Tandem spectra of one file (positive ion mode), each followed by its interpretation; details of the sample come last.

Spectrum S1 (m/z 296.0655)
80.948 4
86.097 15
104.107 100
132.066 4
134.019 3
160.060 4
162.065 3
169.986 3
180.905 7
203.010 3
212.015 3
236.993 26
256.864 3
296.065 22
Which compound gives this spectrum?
C8H20NO6P, seen as [M+K]+; assigned to Glycero-3-phosphocholine, C[N+](C)(C)CCOP(=O)([O-])OCC(O)CO. Class: Glycerophospholipids. (p = 0.93). Retention 0.3 min.
Ranked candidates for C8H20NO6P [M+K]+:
- Glycero-3-phosphocholine, C[N+](C)(C)CCOP(=O)([O-])OCC(O)CO (0.93)
- none of these (0.07)
Assigned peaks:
- m/z 86.097 C5H12N+
- m/z 104.107 C5H14NO+ choline
- m/z 132.066 C5H10NO3+
- m/z 236.993 C5H11KO6P+ from *CCOP(=O)([O-])OCC(O)CO
- m/z 296.065 precursor

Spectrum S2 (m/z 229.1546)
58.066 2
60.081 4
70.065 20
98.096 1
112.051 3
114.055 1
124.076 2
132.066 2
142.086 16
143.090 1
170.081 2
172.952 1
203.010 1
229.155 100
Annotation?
Ion formula C11H21N2O3+; adduct and structure open. Class: Carboxylic acids and derivatives. (p = 0.99). Retention 0.4 min.
Ranked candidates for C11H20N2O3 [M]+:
- Tmap, CC(C(=O)N1CCCC1C(=O)[O-])[N+](C)(C)C (0.30)
- none of these (0.70)
Assigned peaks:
- m/z 58.066 C3H8N+
- m/z 60.081 C3H10N+
- m/z 70.065 C4H8N+
- m/z 114.055 C5H8NO2+
- m/z 124.076 C7H10NO+
- m/z 132.066 C5H10NO3+ (loss of C6H11N)
- m/z 142.086 C7H12NO2+ (loss of C4H9NO)
- m/z 170.081 C8H12NO3+ (loss of C3H9N)
- m/z 229.155 precursor

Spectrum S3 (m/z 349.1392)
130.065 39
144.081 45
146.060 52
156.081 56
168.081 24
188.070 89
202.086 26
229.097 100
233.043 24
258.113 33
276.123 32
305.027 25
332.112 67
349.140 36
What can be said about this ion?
Level 3: related to the [M+H]+ ion of 1-beta-D-Glucopyranosyl-L-tryptophan, NC(Cc1cn(C2OC(CO)C(O)C(O)C2O)c2ccccc12)C(=O)O, with -H2O (-18.0106 Da). Ion formula C17H21N2O6+. The formula is firmer than the structure. Retention 0.8 min.
Assigned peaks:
- m/z 130.065 C9H8N+
- m/z 144.081 C10H10N+
- m/z 146.060 C9H8NO+
- m/z 156.081 C11H10N+
- m/z 168.081 C12H10N+
- m/z 188.070 C11H10NO2+
- m/z 202.086 C12H12NO2+
- m/z 229.097 C13H13N2O2+
- m/z 258.113 C15H16NO3+ (loss of C2H5NO3)
- m/z 276.123 C15H18NO4+ (loss of C2H3NO2)
- m/z 332.112 C17H18NO6+ (loss of NH3)
- m/z 349.140 precursor

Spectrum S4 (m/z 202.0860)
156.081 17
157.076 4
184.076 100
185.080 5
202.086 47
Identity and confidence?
Ion C12H12NO2+; neutral C12H11NO2, RDBE 8; structure open. Retention 0.9 min.
Assigned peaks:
- m/z 156.081 C11H10N+ (loss of CH2O2)
- m/z 184.076 C12H10NO+ (loss of H2O)
- m/z 202.086 precursor

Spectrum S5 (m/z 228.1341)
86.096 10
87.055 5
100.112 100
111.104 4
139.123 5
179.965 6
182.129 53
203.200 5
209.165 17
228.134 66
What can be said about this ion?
Likely formula C10H17N3O3 ([M+H]+, ion C10H18N3O3+). Class: Carboxylic acids and derivatives. (p = 0.93). Retention 1.5 min.
Assigned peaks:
- m/z 86.096 C5H12N+
- m/z 87.055 C3H7N2O+
- m/z 100.112 C6H14N+
- m/z 139.123 C8H15N2+ (loss of C2H3NO3)
- m/z 182.129 C9H16N3O+ (loss of CH2O2)
- m/z 228.134 precursor

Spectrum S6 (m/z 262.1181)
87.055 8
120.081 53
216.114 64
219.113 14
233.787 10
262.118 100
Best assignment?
Likely formula C13H15N3O3 ([M+H]+, ion C13H16N3O3+). Class: Carboxylic acids and derivatives. (p = 0.87). Retention 2.2 min.
Assigned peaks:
- m/z 87.055 C3H7N2O+
- m/z 120.081 C8H10N+
- m/z 216.114 C12H14N3O+ (loss of CH2O2)
- m/z 219.113 C12H15N2O2+ (loss of HNCO)
- m/z 262.118 precursor

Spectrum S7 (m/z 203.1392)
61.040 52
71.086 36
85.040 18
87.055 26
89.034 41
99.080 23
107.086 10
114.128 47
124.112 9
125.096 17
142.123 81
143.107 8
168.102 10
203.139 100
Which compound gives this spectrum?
Ion formula C9H19N2O3+; adduct and structure open. (p = 1.00). Retention 2.3 min.
Assigned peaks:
- m/z 71.086 C5H11+
- m/z 85.040 C3H5N2O+
- m/z 87.055 C3H7N2O+
- m/z 89.034 C2H5N2O2+
- m/z 99.080 C6H11O+
- m/z 107.086 C8H11+ (loss of CH8N2O3)
- m/z 114.128 C7H16N+ (loss of C2H3NO3)
- m/z 124.112 C8H14N+ (loss of CH5NO3)
- m/z 125.096 C8H13O+ (loss of CH6N2O2)
- m/z 142.123 C8H16NO+ (loss of CH3NO2)
- m/z 143.107 C8H15O2+ (loss of CH4N2O)
- m/z 168.102 C9H14NO2+ (loss of H2O + NH3)
- m/z 203.139 precursor

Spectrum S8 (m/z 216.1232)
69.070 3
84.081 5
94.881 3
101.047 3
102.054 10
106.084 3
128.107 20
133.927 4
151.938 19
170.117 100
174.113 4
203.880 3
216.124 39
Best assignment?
Ion formula C10H18NO4+; adduct and structure open. Class: Carboxylic acids and derivatives. (p = 0.99). Retention 3.1 min.
Assigned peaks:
- m/z 84.081 C5H10N+
- m/z 102.054 C4H8NO2+
- m/z 128.107 C7H14NO+ (loss of C3H4O3)
- m/z 170.117 C9H16NO2+ (loss of CH2O2)
- m/z 216.124 precursor

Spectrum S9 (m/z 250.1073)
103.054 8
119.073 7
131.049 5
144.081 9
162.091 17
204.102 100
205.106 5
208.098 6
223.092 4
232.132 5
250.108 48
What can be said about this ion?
Ion formula C13H16NO4+; adduct and structure open. Class: Carboxylic acids and derivatives. (p = 1.00). Retention 3.3 min.
Assigned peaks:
- m/z 103.054 C8H7+
- m/z 131.049 C9H7O+
- m/z 144.081 C10H10N+
- m/z 162.091 C10H12NO+ (loss of C3H4O3)
- m/z 204.102 C12H14NO2+ (loss of CH2O2)
- m/z 208.098 C11H14NO3+ (loss of C2H2O)
- m/z 250.108 precursor

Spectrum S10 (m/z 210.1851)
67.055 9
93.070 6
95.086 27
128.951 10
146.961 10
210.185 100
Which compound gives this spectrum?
Ion formula C13H24NO+; adduct and structure open. (p = 0.96). Retention 3.7 min.
Assigned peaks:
- m/z 67.055 C5H7+
- m/z 93.070 C7H9+
- m/z 95.086 C7H11+
- m/z 210.185 precursor

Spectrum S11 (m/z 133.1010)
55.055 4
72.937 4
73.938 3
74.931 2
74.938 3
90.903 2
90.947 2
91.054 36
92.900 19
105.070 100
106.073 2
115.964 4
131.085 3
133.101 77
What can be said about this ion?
Ion formula C10H13+; adduct and structure open. (p = 1.00). Retention 3.7 min.
Assigned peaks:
- m/z 91.054 C7H7+ (loss of C3H6)
- m/z 105.070 C8H9+ (loss of C2H4)
- m/z 133.101 precursor

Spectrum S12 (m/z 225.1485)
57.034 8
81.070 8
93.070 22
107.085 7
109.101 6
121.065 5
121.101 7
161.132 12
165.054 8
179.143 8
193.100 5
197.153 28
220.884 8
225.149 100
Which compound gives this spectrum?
Ion formula C13H21O3+; adduct and structure open. (p = 0.99). Retention 4.0 min.
Assigned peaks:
- m/z 57.034 C3H5O+
- m/z 81.070 C6H9+
- m/z 93.070 C7H9+
- m/z 107.085 C8H11+
- m/z 109.101 C8H13+
- m/z 121.065 C8H9O+
- m/z 121.101 C9H13+
- m/z 161.132 C12H17+ (loss of CH2O2 + H2O)
- m/z 179.143 C12H19O+ (loss of CH2O2)
- m/z 197.153 C12H21O2+ (loss of CO)
- m/z 225.149 precursor

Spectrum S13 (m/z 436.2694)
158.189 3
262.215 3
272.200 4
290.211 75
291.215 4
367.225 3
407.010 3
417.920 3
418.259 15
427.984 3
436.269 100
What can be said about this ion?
Likely formula C24H37NO6 ([M+H]+, ion C24H38NO6+). (p = 0.75). Retention 4.0 min.
Assigned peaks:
- m/z 272.200 C18H26NO+
- m/z 290.211 C18H28NO2+
- m/z 418.259 C24H36NO5+ (loss of H2O)
- m/z 436.269 precursor

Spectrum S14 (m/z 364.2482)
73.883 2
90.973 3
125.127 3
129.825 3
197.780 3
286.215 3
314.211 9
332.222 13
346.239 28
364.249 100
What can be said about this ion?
Likely formula C21H33NO4 ([M+H]+, ion C21H34NO4+). Class: Prenol lipids. (p = 0.95). Retention 4.1 min.
Ranked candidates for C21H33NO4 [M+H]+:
- CCN1CC2CCC(OC)C34C2CC(C13)C1(O)CC(O)C2CC4C1C2O (in silico) (0.06)
- COC1CC2(O)C3CC4C5(C)CCC(O)C4(C4CC1C(O)C42)C3N(C)C5 (in silico) (0.05)
- none of these (0.89)
Assigned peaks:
- m/z 314.211 C20H28NO2+ (loss of CH6O2)
- m/z 332.222 C20H30NO3+ (loss of CH4O)
- m/z 346.239 C21H32NO3+ (loss of H2O)
- m/z 364.249 precursor

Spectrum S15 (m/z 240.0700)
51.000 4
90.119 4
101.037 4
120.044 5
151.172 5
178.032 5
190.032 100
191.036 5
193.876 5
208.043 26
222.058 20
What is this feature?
Likely formula C11H13NO3S ([M+H]+, ion C11H14NO3S+). (p = 0.95). Retention 4.1 min.
Ranked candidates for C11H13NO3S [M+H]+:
- COC(O)C1CSC(c2ccccc2O)=N1 (in silico) (0.09)
- COCC1(O)CSC(c2ccccc2O)=N1 (in silico) (0.04)
- COC1(CO)CSC(c2ccccc2O)=N1 (in silico) (0.03)
- COC1SC(c2ccccc2O)=NC1CO (in silico) (0.03)
- none of these (0.81)
Assigned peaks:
- m/z 120.044 C7H6NO+
- m/z 178.032 C9H8NOS+ (loss of C2H6O2)
- m/z 190.032 C10H8NOS+ (loss of CH6O2)
- m/z 208.043 C10H10NO2S+ (loss of CH4O)
- m/z 222.058 C11H12NO2S+ (loss of H2O)

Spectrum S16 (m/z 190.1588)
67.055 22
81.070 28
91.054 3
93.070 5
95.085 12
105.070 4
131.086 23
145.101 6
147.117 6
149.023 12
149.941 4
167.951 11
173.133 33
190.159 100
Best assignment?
Ion formula C13H20N+; adduct and structure open. (p = 0.99). Retention 4.3 min.
Assigned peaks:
- m/z 67.055 C5H7+
- m/z 81.070 C6H9+
- m/z 91.054 C7H7+ (loss of C6H13N)
- m/z 93.070 C7H9+ (loss of C6H11N)
- m/z 95.085 C7H11+ (loss of C6H9N)
- m/z 105.070 C8H9+ (loss of C5H11N)
- m/z 131.086 C10H11+ (loss of C3H9N)
- m/z 145.101 C11H13+ (loss of C2H7N)
- m/z 147.117 C11H15+ (loss of C2H5N)
- m/z 173.133 C13H17+ (loss of NH3)
- m/z 190.159 precursor

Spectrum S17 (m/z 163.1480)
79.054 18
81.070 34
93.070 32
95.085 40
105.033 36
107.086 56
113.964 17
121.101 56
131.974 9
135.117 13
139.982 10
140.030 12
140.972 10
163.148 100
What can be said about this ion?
Ion formula C12H19+; adduct and structure open. May be an in-source fragment. (p = 0.99). Retention 4.3 min.
Assigned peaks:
- m/z 79.054 C6H7+ (loss of C6H12)
- m/z 81.070 C6H9+ (loss of C6H10)
- m/z 93.070 C7H9+ (loss of C5H10)
- m/z 95.085 C7H11+ (loss of C5H8)
- m/z 107.086 C8H11+ (loss of C4H8)
- m/z 121.101 C9H13+ (loss of C3H6)
- m/z 135.117 C10H15+ (loss of C2H4)
- m/z 163.148 precursor

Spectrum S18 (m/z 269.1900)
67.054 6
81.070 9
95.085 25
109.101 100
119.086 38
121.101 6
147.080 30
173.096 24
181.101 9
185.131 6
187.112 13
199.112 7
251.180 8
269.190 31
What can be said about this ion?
Ion formula C19H25O+; adduct and structure open. (p = 1.00). Retention 4.5 min.
Assigned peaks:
- m/z 67.054 C5H7+
- m/z 81.070 C6H9+
- m/z 95.085 C7H11+
- m/z 109.101 C8H13+
- m/z 119.086 C9H11+
- m/z 121.101 C9H13+
- m/z 147.080 C10H11O+
- m/z 173.096 C12H13O+ (loss of C7H12)
- m/z 181.101 C14H13+ (loss of C5H12O)
- m/z 187.112 C13H15O+ (loss of C6H10)
- m/z 199.112 C14H15O+ (loss of C5H10)
- m/z 251.180 C19H23+ (loss of H2O)
- m/z 269.190 precursor

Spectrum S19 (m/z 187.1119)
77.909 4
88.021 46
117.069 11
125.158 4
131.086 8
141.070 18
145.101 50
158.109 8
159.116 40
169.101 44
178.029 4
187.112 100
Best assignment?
Ion formula C13H15O+; adduct and structure open. (p = 0.99). Retention 4.5 min.
Assigned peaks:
- m/z 117.069 C9H9+ (loss of C4H6O)
- m/z 131.086 C10H11+ (loss of C3H4O)
- m/z 141.070 C11H9+ (loss of C2H6O)
- m/z 145.101 C11H13+ (loss of C2H2O)
- m/z 158.109 C12H14+•
- m/z 159.116 C12H15+ (loss of CO)
- m/z 169.101 C13H13+ (loss of H2O)
- m/z 187.112 precursor

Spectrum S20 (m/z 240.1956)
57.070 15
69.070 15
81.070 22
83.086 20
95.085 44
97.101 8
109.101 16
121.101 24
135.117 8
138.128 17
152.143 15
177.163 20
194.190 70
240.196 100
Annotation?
Ion formula C14H26NO2+; adduct and structure open. (p = 1.00). Retention 4.6 min.
Ranked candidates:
- 14-amino-14-oxotetradecanoic acid, NC(=O)CCCCCCCCCCCCC(=O)O as [M+H-H2O]+ (in silico) (0.11)
- azacyclopentadecane-2,15-dione, O=C1CCCCCCCCCCCCC(=O)N1 as [M+H]+ (0.09)
- 13-cyanotridecanoic acid, N#CCCCCCCCCCCCCC(=O)O as [M+H]+ (0.05)
- none of these (0.75)
Assigned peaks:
- m/z 57.070 C4H9+
- m/z 69.070 C5H9+
- m/z 81.070 C6H9+
- m/z 83.086 C6H11+
- m/z 95.085 C7H11+
- m/z 97.101 C7H13+
- m/z 109.101 C8H13+
- m/z 121.101 C9H13+
- m/z 135.117 C10H15+
- m/z 138.128 C9H16N+
- m/z 152.143 C10H18N+ (loss of C4H8O2)
- m/z 177.163 C13H21+ (loss of CH5NO2)
- m/z 194.190 C13H24N+ (loss of CH2O2)
- m/z 240.196 precursor

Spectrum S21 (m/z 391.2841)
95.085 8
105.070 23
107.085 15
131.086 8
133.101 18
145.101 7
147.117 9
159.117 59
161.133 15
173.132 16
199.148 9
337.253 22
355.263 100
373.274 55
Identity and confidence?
Ion formula C24H39O4+; adduct and structure open. Class: Steroids and steroid derivatives. (p = 1.00). Retention 4.7 min.
Assigned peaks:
- m/z 95.085 C7H11+
- m/z 105.070 C8H9+
- m/z 107.085 C8H11+
- m/z 131.086 C10H11+
- m/z 133.101 C10H13+
- m/z 145.101 C11H13+
- m/z 147.117 C11H15+
- m/z 159.117 C12H15+
- m/z 161.133 C12H17+
- m/z 173.132 C13H17+
- m/z 199.148 C15H19+
- m/z 337.253 C24H33O+ (loss of 3 H2O)
- m/z 355.263 C24H35O2+ (loss of 2 H2O)
- m/z 373.274 C24H37O3+ (loss of H2O)

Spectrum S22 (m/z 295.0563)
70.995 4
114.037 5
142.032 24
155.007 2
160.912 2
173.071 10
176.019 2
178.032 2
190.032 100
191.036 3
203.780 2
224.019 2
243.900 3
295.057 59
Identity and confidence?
Likely formula C13H14N2O2S2 ([M+H]+, ion C13H15N2O2S2+). (p = 0.93). Retention 4.7 min.
Ranked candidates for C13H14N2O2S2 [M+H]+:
- O=CC1CSC(C2CSC(c3ccccc3O)=N2)N1 (in silico) (0.20)
- none of these (0.80)
Assigned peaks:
- m/z 114.037 C5H8NS+
- m/z 142.032 C6H8NOS+
- m/z 173.071 C10H9N2O+
- m/z 190.032 C10H8NOS+
- m/z 295.057 precursor

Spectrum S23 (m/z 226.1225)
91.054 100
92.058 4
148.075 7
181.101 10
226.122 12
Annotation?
Ion formula C15H16NO+; adduct and structure open. (p = 1.00). Retention 5.1 min.
Assigned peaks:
- m/z 91.054 C7H7+
- m/z 148.075 C9H10NO+ (loss of C6H6)
- m/z 181.101 C14H13+ (loss of CH3NO)
- m/z 226.122 precursor

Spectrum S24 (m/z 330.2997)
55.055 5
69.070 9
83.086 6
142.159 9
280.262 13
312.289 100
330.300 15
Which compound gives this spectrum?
Likely formula C19H39NO3 ([M+H]+, ion C19H40NO3+). (p = 0.85). Retention 5.2 min.
Ranked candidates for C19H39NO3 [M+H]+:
- CCCCCCCCC(N)C(O)CCCCCCCC(=O)OC (in silico) (0.06)
- methyl 9-amino-10-hydroxyoctadecanoate, CCCCCCCCC(O)C(N)CCCCCCCC(=O)OC (0.06)
- none of these (0.88)
Assigned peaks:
- m/z 55.055 C4H7+
- m/z 69.070 C5H9+
- m/z 83.086 C6H11+
- m/z 142.159 C9H20N+
- m/z 312.289 C19H38NO2+ (loss of H2O)
- m/z 330.300 precursor

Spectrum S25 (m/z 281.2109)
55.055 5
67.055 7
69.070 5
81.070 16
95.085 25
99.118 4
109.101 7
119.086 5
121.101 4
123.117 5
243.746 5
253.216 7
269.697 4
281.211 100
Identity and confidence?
Ion formula C17H29O3+; adduct and structure open. (p = 1.00). Retention 5.4 min.
Assigned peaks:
- m/z 55.055 C4H7+
- m/z 67.055 C5H7+
- m/z 69.070 C5H9+
- m/z 81.070 C6H9+
- m/z 95.085 C7H11+
- m/z 109.101 C8H13+
- m/z 119.086 C9H11+
- m/z 121.101 C9H13+
- m/z 123.117 C9H15+
- m/z 253.216 C16H29O2+ (loss of CO)
- m/z 281.211 precursor

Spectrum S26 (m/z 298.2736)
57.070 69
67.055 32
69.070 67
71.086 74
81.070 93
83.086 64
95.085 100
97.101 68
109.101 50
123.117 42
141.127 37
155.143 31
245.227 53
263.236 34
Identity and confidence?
Ion formula C18H36NO2+; adduct and structure open. (p = 1.00). Retention 5.4 min.
Assigned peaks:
- m/z 57.070 C4H9+
- m/z 67.055 C5H7+
- m/z 69.070 C5H9+
- m/z 71.086 C5H11+
- m/z 81.070 C6H9+
- m/z 83.086 C6H11+
- m/z 95.085 C7H11+
- m/z 97.101 C7H13+
- m/z 109.101 C8H13+
- m/z 123.117 C9H15+
- m/z 141.127 C9H17O+
- m/z 155.143 C10H19O+
- m/z 245.227 C18H29+ (loss of 2 H2O + NH3)
- m/z 263.236 C18H31O+ (loss of H2O + NH3)

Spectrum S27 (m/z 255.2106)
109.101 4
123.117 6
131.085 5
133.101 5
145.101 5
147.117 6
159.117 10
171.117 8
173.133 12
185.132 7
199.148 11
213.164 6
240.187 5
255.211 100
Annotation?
Ion formula C19H27+; adduct and structure open. (p = 1.00). Retention 5.5 min.
Assigned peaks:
- m/z 109.101 C8H13+
- m/z 123.117 C9H15+
- m/z 131.085 C10H11+
- m/z 133.101 C10H13+
- m/z 145.101 C11H13+
- m/z 147.117 C11H15+
- m/z 159.117 C12H15+ (loss of C7H12)
- m/z 171.117 C13H15+ (loss of C6H12)
- m/z 173.133 C13H17+ (loss of C6H10)
- m/z 185.132 C14H17+ (loss of C5H10)
- m/z 199.148 C15H19+ (loss of C4H8)
- m/z 213.164 C16H21+ (loss of C3H6)
- m/z 240.187 C18H24+•
- m/z 255.211 precursor

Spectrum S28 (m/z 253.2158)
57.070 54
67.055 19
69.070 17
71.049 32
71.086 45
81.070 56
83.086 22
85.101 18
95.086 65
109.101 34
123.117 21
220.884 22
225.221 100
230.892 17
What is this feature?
Ion formula C16H29O2+; adduct and structure open. Class: Fatty Acyls. (p = 1.00). Retention 6.9 min.
Assigned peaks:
- m/z 57.070 C4H9+
- m/z 67.055 C5H7+
- m/z 69.070 C5H9+
- m/z 71.049 C4H7O+
- m/z 71.086 C5H11+
- m/z 81.070 C6H9+
- m/z 83.086 C6H11+
- m/z 85.101 C6H13+
- m/z 95.086 C7H11+
- m/z 109.101 C8H13+
- m/z 123.117 C9H15+
- m/z 225.221 C15H29O+ (loss of CO)

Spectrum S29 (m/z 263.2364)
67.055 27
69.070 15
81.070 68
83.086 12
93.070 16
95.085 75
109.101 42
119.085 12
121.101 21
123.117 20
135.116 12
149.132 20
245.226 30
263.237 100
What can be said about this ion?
Ion formula C18H31O+; adduct and structure open. Class: Fatty Acyls. (p = 1.00). Retention 7.1 min.
Assigned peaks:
- m/z 67.055 C5H7+
- m/z 69.070 C5H9+
- m/z 81.070 C6H9+
- m/z 83.086 C6H11+
- m/z 93.070 C7H9+
- m/z 95.085 C7H11+
- m/z 109.101 C8H13+
- m/z 119.085 C9H11+
- m/z 121.101 C9H13+
- m/z 123.117 C9H15+
- m/z 135.116 C10H15+
- m/z 149.132 C11H17+
- m/z 245.226 C18H29+ (loss of H2O)
- m/z 263.237 precursor

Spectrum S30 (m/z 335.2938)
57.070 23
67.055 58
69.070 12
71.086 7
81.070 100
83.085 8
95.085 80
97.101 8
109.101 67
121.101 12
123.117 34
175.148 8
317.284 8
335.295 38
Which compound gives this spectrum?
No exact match. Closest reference: FA 20:3 ([M+H]+ 307.2632), shifted by +28.0313 (+C2H4). So [M+H]+ of C22H38O2. Likely change: C2H4 more (chain two carbons longer, or two methyls). The formula is firmer than the structure. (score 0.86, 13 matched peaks). Retention 7.5 min.
Assigned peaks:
- m/z 57.070 C4H9+
- m/z 67.055 C5H7+
- m/z 69.070 C5H9+
- m/z 81.070 C6H9+
- m/z 83.085 C6H11+
- m/z 95.085 C7H11+
- m/z 97.101 C7H13+
- m/z 109.101 C8H13+
- m/z 121.101 C9H13+
- m/z 123.117 C9H15+
- m/z 175.148 C13H19+
- m/z 317.284 C22H37O+ (loss of H2O)
- m/z 335.295 precursor

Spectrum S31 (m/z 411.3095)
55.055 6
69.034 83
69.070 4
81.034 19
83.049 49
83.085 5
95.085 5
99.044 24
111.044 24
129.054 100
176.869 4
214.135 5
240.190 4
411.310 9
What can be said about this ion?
Ion formula C24H43O5+; adduct and structure open. (p = 0.93). Retention 7.5 min.
Ranked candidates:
- Sorbitan monooleate, CCCCCCCCC=CCCCCCCCC(=O)OCC(O)C1OCC(O)C1O as [M+H-H2O]+ (0.30)
- CCCCCCCCC=CCCCCCCCC(=O)OC1COC2C(O)COC12 as [M+H]+ (0.15)
- CCCCCCCCC=CCCCCCCCC(=O)OC(CO)C1OCC(O)C1O as [M+H-H2O]+ (0.04)
- none of these (0.51)
Assigned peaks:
- m/z 55.055 C4H7+
- m/z 69.034 C4H5O+
- m/z 69.070 C5H9+
- m/z 81.034 C5H5O+
- m/z 83.049 C5H7O+
- m/z 83.085 C6H11+
- m/z 95.085 C7H11+
- m/z 99.044 C5H7O2+
- m/z 111.044 C6H7O2+
- m/z 129.054 C6H9O3+
- m/z 411.310 precursor

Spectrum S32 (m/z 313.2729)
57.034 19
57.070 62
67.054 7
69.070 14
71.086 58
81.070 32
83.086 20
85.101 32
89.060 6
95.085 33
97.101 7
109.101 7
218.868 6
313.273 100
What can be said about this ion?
Ion formula C19H37O3+; adduct and structure open. Class: Glycerolipids. (p = 1.00). Retention 7.8 min.
Assigned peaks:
- m/z 57.034 C3H5O+
- m/z 57.070 C4H9+
- m/z 67.054 C5H7+
- m/z 69.070 C5H9+
- m/z 71.086 C5H11+
- m/z 81.070 C6H9+
- m/z 83.086 C6H11+
- m/z 85.101 C6H13+
- m/z 95.085 C7H11+
- m/z 97.101 C7H13+
- m/z 109.101 C8H13+
- m/z 313.273 precursor

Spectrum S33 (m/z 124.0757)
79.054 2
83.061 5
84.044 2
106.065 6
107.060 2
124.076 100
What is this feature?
Likely formula C7H9NO ([M+H]+, ion C7H10NO+). (p = 0.99). Retention 9.4 min.
Ranked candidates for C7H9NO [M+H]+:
- 2-Amino-4-methylphenol, Cc1ccc(O)c(N)c1 (0.05)
- 6-methyl-2-pyridinemethanol, Cc1cccc(CO)n1 (0.04)
- 2-Aminobenzyl alcohol, Nc1ccccc1CO (0.04)
- none of these (0.87)
Assigned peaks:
- m/z 79.054 C6H7+ (loss of CH3NO)
- m/z 84.044 C4H6NO+ (loss of C3H4)
- m/z 106.065 C7H8N+ (loss of H2O)
- m/z 124.076 precursor

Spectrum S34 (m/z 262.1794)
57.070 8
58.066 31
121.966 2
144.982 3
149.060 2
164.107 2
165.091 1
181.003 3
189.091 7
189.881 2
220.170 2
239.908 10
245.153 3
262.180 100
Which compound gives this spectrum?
Ion formula C16H24NO2+; adduct and structure open. (p = 1.00). Retention 11.8 min.
Assigned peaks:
- m/z 57.070 C4H9+
- m/z 58.066 C3H8N+
- m/z 149.060 C9H9O2+
- m/z 164.107 C10H14NO+ (loss of C6H10O)
- m/z 165.091 C10H13O2+ (loss of C6H11N)
- m/z 189.091 C12H13O2+ (loss of C4H11N)
- m/z 220.170 C14H22NO+ (loss of C2H2O)
- m/z 245.153 C16H21O2+ (loss of NH3)
- m/z 262.180 precursor

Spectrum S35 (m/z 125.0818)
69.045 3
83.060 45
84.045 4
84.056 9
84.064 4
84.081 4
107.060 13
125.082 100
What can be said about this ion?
Likely formula C5H8N4 ([M+H]+, ion C5H9N4+). (p = 0.93). Retention 11.8 min.
Ranked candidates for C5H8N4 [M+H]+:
- 4,6-dimethyl-1,3,5-triazin-2-amine, Cc1nc(C)nc(N)n1 (0.22)
- none of these (0.78)
Assigned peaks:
- m/z 69.045 C3H5N2+ (loss of C2H4N2)
- m/z 83.060 C4H7N2+ (loss of CH2N2)
- m/z 84.056 C3H6N3+ (loss of C2H3N)
- m/z 125.082 precursor

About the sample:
Sample origin: Rattus norvegicus
Acquired on: Q Exactive
Preparation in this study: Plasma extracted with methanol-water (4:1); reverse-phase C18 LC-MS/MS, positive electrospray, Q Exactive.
Sample metadata: method: C18 reverse phase, positive mode, Q Exactive; strain: Sprague-Dawley; material: blood plasma; latitude and longitude as deposited: 40.10 N, 102.50 W; time: day 60; treatment: prebiotic diet; extract: methanol-water (4:1); light cycle: normal light-dark
Title: ONR Primary - Rat - plasma
Repository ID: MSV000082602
